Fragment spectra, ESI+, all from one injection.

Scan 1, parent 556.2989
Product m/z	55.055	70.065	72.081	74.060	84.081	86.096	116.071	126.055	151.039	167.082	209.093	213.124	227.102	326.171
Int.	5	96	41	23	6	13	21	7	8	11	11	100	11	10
ann	C4H7+	C4H8N+	C4H10N+	C3H8NO+	C5H10N+	C5H12N+	C5H10NO2+	C6H8NO2+	C8H7O3+	C8H11N2O2+	C10H13N2O3+	C10H17N2O3+	C10H15N2O4+	C15H24N3O5+
Best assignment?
Likely formula C25H41N5O9 ([M+H]+, ion C25H42N5O9+). Class: Polypeptides. RT 260 s.
Chance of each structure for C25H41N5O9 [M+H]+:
- CC(=O)NC(C(=O)NC(C(=O)NC(C(=O)N1CCCC1C(=O)N1CCCC1C(=O)O)C(C)C)C(C)O)C(C)O (in silico): 0.20
- not listed: 0.80

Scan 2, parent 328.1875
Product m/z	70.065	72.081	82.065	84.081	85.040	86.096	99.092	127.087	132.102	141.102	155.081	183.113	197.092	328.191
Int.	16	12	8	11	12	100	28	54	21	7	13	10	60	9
ann	C4H8N+	C4H10N+	C5H8N+	C5H10N+	C3H5N2O+	C5H12N+	C5H11N2+	C6H11N2O+	C6H14NO2+	C7H13N2O+	C7H11N2O2+	C9H15N2O2+	C9H13N2O3+	-
Identity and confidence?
Likely formula C15H25N3O5 ([M+H]+, ion C15H26N3O5+). RT 260 s.
Chance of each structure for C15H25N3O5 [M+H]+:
- CCC(C)C(NC(=O)CC1N=C(O)C(C(C)C)N=C1O)C(=O)O (in silico): 0.08
- CC(C)CC(NC(=O)CC1N=C(O)C(C(C)C)N=C1O)C(=O)O (in silico): 0.06
- not listed: 0.86

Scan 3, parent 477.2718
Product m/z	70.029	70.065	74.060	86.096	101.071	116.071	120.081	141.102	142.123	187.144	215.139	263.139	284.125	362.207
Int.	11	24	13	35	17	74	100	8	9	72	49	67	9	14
ann	C3H4NO+	C4H8N+	C3H8NO+	C5H12N+	C4H9N2O+	C5H10NO2+	C8H10N+	C7H13N2O+	C8H16NO+	C9H19N2O2+	C10H19N2O3+	C14H19N2O3+	C12H18N3O5+	C19H28N3O4+
What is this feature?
Likely formula C24H36N4O6 ([M+H]+, ion C24H37N4O6+). Class: Polypeptides. RT 261 s.
Chance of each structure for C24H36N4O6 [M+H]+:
- CCC(C)C(NC(=O)C(N)C(C)O)C(=O)NC(Cc1ccccc1)C(=O)N1CCCC1C(=O)O (in silico): 0.19
- CC(C)CC(NC(=O)C(N)C(C)O)C(=O)NC(Cc1ccccc1)C(=O)N1CCCC1C(=O)O (in silico): 0.03
- not listed: 0.78

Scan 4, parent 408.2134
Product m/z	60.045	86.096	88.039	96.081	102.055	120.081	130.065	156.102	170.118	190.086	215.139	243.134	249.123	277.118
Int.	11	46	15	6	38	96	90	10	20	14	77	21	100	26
ann	C2H6NO+	C5H12N+	C3H6NO2+	C6H10N+	C4H8NO2+	C8H10N+	C9H8N+	C8H14NO2+	C9H16NO2+	C11H12NO2+	C10H19N2O3+	C11H19N2O4+	C13H17N2O3+	C14H17N2O4+
Annotation?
Likely formula C20H29N3O6 ([M+H]+, ion C20H30N3O6+). Class: Polypeptides. RT 261 s.

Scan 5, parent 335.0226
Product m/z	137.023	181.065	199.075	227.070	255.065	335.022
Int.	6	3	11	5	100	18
ann	C7H5O3+	-	C13H11O2+	C14H11O3+	C15H11O4+ (SO3 lost)	precursor
Best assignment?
Likely formula C15H10O7S ([M+H]+, ion C15H11O7S+). Class: Isoflavonoids. RT 261 s.
Chance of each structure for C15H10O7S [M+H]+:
- [3-(4-hydroxyphenyl)-4-oxochromen-7-yl] hydrogen sulfate, O=c1c(-c2ccc(O)cc2)coc2cc(OS(=O)(=O)O)ccc12: 0.19
- Daidzein 4'-sulfate, O=c1c(-c2ccc(OS(=O)(=O)O)cc2)coc2cc(O)ccc12: 0.12
- not listed: 0.69

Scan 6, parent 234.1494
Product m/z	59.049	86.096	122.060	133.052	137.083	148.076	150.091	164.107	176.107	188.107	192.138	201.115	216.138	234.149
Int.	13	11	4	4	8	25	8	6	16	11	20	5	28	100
ann	C3H7O+	C5H12N+	C7H8NO+	C8H7NO+•	C8H11NO+•	C9H10NO+ (C5H10O lost)	C9H12NO+ (C5H8O lost)	C10H14NO+ (C4H6O lost)	C11H14NO+ (C3H6O lost)	C12H14NO+ (C2H6O lost)	C12H18NO+ (C2H2O lost)	C13H15NO+•	C14H18NO+ (H2O lost)	precursor
Identity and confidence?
Composition C14H20NO2+; not identified further. RT 262 s.

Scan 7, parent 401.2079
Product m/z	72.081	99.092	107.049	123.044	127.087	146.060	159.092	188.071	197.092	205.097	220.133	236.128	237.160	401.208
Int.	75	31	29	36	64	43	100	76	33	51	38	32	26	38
ann	C4H10N+	C5H11N2+	C7H7O+	C7H7O2+	C6H11N2O+	C9H8NO+	C10H11N2+	C11H10NO2+	C9H13N2O3+	C11H13N2O2+	C13H18NO2+	C13H18NO3+	C13H21N2O2+	precursor
Identity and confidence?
Likely formula C22H28N2O5 ([M+H]+, ion C22H29N2O5+). RT 262 s.

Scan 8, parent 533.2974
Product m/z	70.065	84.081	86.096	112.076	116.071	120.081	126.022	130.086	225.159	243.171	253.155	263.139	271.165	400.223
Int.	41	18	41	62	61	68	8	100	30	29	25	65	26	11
ann	C4H8N+	C5H10N+	C5H12N+	C6H10NO+	C5H10NO2+	C8H10N+	-	C6H12NO2+	C12H21N2O2+	C12H23N2O3+	C13H21N2O3+	C14H19N2O3+	C13H23N2O4+	C22H30N3O4+
What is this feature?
Likely formula C27H40N4O7 ([M+H]+, ion C27H41N4O7+). RT 262 s.

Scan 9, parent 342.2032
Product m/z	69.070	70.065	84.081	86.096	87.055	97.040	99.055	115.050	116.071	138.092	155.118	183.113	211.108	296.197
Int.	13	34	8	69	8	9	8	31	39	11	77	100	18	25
ann	C5H9+	C4H8N+	C5H10N+	C5H12N+	C3H7N2O+	C4H5N2O+	C4H7N2O+	C4H7N2O2+	C5H10NO2+	C8H12NO+	C8H15N2O+	C9H15N2O2+	C10H15N2O3+	C15H26N3O3+ (CH2O2 lost)
What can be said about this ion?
Likely formula C16H27N3O5 ([M+H]+, ion C16H28N3O5+). Class: Carboxylic acids and derivatives. RT 263 s.

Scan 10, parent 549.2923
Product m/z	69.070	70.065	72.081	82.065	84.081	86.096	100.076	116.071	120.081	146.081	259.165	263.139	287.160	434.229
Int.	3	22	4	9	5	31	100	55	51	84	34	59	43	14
ann	-	C4H8N+	C4H10N+	C5H8N+	C5H10N+	C5H12N+	C5H10NO+	C5H10NO2+	C8H10N+	C6H12NO3+	C12H23N2O4+	C14H19N2O3+	C13H23N2O5+	C22H32N3O6+
Which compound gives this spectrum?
Likely formula C27H40N4O8 ([M+H]+, ion C27H41N4O8+). Class: Carboxylic acids and derivatives. RT 263 s.

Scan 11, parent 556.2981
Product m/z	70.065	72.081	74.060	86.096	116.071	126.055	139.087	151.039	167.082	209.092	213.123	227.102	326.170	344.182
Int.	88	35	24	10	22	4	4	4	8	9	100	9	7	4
ann	C4H8N+	C4H10N+	C3H8NO+	C5H12N+	C5H10NO2+	C6H8NO2+	-	-	C8H11N2O2+	C10H13N2O3+	C10H17N2O3+	C10H15N2O4+	C15H24N3O5+	-
Which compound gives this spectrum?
Likely formula C25H41N5O9 ([M+H]+, ion C25H42N5O9+). Class: Polypeptides. RT 263 s.
Chance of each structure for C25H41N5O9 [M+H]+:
- CC(=O)NC(C(=O)NC(C(=O)NC(C(=O)N1CCCC1C(=O)N1CCCC1C(=O)O)C(C)C)C(C)O)C(C)O (in silico): 0.20
- not listed: 0.80

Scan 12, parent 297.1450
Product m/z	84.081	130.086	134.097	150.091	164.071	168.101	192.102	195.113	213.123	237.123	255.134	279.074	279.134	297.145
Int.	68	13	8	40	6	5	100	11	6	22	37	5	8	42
ann	C5H10N+	C6H12NO2+	C9H12N+	C9H12NO+	C9H10NO2+	C9H14NO2+	C11H14NO2+	C10H15N2O2+	C10H17N2O3+ (C4H4O2 lost)	C12H17N2O3+ (C2H4O2 lost)	C12H19N2O4+ (C2H2O lost)	-	C14H19N2O4+ (H2O lost)	precursor
Which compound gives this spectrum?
Composition C14H21N2O5+; not identified further. Class: Carboxylic acids and derivatives. RT 264 s.

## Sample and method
Organism: Mus musculus
Mass spectrometer: Q Exactive
Study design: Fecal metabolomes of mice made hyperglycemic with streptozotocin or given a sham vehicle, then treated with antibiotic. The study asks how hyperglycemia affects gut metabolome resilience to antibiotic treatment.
Material: feces
Strain: C57BL/6J
Method: Q Exactive
Study: Hyperglycemic Gut Antibiotic Resilience
